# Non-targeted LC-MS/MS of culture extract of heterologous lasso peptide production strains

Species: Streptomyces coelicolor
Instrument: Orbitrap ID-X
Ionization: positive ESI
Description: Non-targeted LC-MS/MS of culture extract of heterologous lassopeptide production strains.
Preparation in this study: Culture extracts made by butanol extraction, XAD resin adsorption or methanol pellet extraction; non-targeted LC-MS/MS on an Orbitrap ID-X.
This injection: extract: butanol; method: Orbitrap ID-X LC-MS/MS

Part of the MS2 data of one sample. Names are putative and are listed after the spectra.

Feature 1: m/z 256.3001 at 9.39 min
57.070, 0.14 (C4H9+)
58.065, 0.03 (C3H8N+)
60.081, 0.58 (C3H10N+)
71.085, 0.04 (C5H11+)
256.300, 1.00 (precursor)
Feature 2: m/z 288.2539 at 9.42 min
57.070, 0.07 (C4H9+)
70.065, 0.18 (C4H8N+)
88.076, 0.74 (C4H10NO+)
106.086, 1.00 (C4H12NO2+)
227.201, 0.12 (C14H27O2+ (loss of C2H7NO))
Feature 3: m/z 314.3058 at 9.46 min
58.065, 1.00 (C3H8N+)
103.038, 0.05
240.269, 0.53 (C16H34N+ (loss of C3H6O2))
314.306, 0.22 (precursor)
Feature 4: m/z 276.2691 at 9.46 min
57.070, 0.15 (C4H9+)
71.085, 0.04 (C5H11+)
80.049, 1.00 (C5H6N+)
205.050, 0.09
276.269, 0.62 (precursor)
Feature 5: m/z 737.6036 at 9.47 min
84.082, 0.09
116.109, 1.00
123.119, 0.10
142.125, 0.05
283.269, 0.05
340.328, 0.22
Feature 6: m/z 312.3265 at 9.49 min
58.065, 1.00 (C3H8N+)
240.269, 0.43 (C16H34N+ (loss of C4H8O))
312.326, 0.10 (precursor)
Feature 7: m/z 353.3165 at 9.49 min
67.054, 0.08 (C5H7+)
69.070, 0.16 (C5H9+)
81.070, 0.14 (C6H9+)
83.085, 0.09 (C6H11+)
91.054, 0.07 (C7H7+)
95.085, 0.15 (C7H11+)
97.101, 0.05 (C7H13+)
109.101, 0.07 (C8H13+)
157.098, 0.07 (C7H13N2O2+)
353.316, 1.00 (precursor)
Feature 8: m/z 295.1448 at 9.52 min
57.070, 0.37 (C4H9+)
69.070, 0.15 (C5H9+)
81.070, 0.16 (C6H9+)
93.070, 0.07 (C7H9+)
95.086, 0.09 (C7H11+)
153.055, 0.07
249.139, 0.83 (C17H17N2+ (loss of CH2O2))
266.142, 0.12 (C17H18N2O+•)
277.134, 0.71 (C18H17N2O+ (loss of H2O))
295.145, 1.00 (precursor)
Feature 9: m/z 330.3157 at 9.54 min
84.081, 0.05 (C5H10N+)
91.054, 1.00 (C7H7+)
238.253, 0.22 (C16H32N+ (loss of C7H8))
330.316, 0.32 (precursor)
Feature 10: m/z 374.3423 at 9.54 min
81.070, 0.08 (C6H9+)
83.085, 0.05 (C6H11+)
84.081, 0.11 (C5H10N+)
91.054, 0.66 (C7H7+)
95.085, 0.15 (C7H11+)
109.101, 0.08 (C8H13+)
136.112, 0.05 (C9H14N+)
239.237, 1.00 (C16H31O+)
282.279, 0.09 (C18H36NO+ (loss of C7H8))
374.341, 0.33 (precursor)
Feature 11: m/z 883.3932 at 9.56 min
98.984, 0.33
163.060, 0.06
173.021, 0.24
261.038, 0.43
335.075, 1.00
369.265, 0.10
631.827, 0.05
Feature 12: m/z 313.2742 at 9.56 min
67.054, 0.42 (C5H7+)
69.070, 0.43 (C5H9+)
71.085, 0.81 (C5H11+)
81.070, 0.73 (C6H9+)
83.085, 0.39 (C6H11+)
85.101, 0.36 (C6H13+)
95.085, 1.00 (C7H11+)
97.101, 0.23 (C7H13+)
109.101, 0.48 (C8H13+)
313.274, 0.93 (precursor)

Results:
1 (256.3001): Formula C17H38N, ion [M]+. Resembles Trimethyltetradecylammonium (CCCCCCCCCCCCCC[N+](C)(C)C) but not peak for peak; possibly an isomer. Chain, branch and double-bond positions are not determined. Class: Organic nitrogen compounds / Organonitrogen compounds.
2 (288.2539): [M+H]+ of Lauryl diethanolamide (C16H33NO3); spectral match. CCCCCCCCCCCC(=O)N(CCO)CCO The spectrum does not place double bonds or branches. Class: Lipids and lipid-like molecules > Fatty Acyls.
3 (314.3058): C19H40NO2+; most likely C19H39NO2 as [M+H]+. No structure assigned.
4 (276.2691): Ion formula C19H34N+; adduct and structure open. Likely class: Pyridines and derivatives.
5 (737.6036): No annotation.
6 (312.3265): C20H42NO+; most likely C20H41NO as [M+H]+. No structure assigned.
7 (353.3165): Ion formula C21H41N2O2+; adduct and structure open.
8 (295.1448): C18H19N2O2+; most likely C18H18N2O2 as [M+H]+. No structure assigned.
Chance of each structure for C18H18N2O2 [M+H]+: 5,10-dihydro-9-dimethylallylphenazine-1-carboxylic acid, CC(C)=CCc1cccc2c1Nc1c(cccc1C(=O)O)N2, p=0.07; C=CC(C)(C)c1cccc2c1Nc1c(cccc1C(=O)O)N2, p=0.03; other, p=0.90
9 (330.3157): Ion formula C23H40N+; adduct and structure open.
10 (374.3423): C25H44NO+; most likely C25H44NO as [M]+. No structure assigned. Likely class: Benzene and substituted derivatives.
Chance of each structure for C25H44NO [M]+: CCCCCCCCCCCC(=O)CCCC[N+](C)(C)Cc1ccccc1 (in silico), p=0.15; CCCCCCCCCCCCC(=O)CCC[N+](C)(C)Cc1ccccc1 (in silico), p=0.06; other, p=0.79
11 (883.3932): Unassigned.
12 (313.2742): Ion formula C19H37O3+; adduct and structure open. Likely class: Glycerolipids.
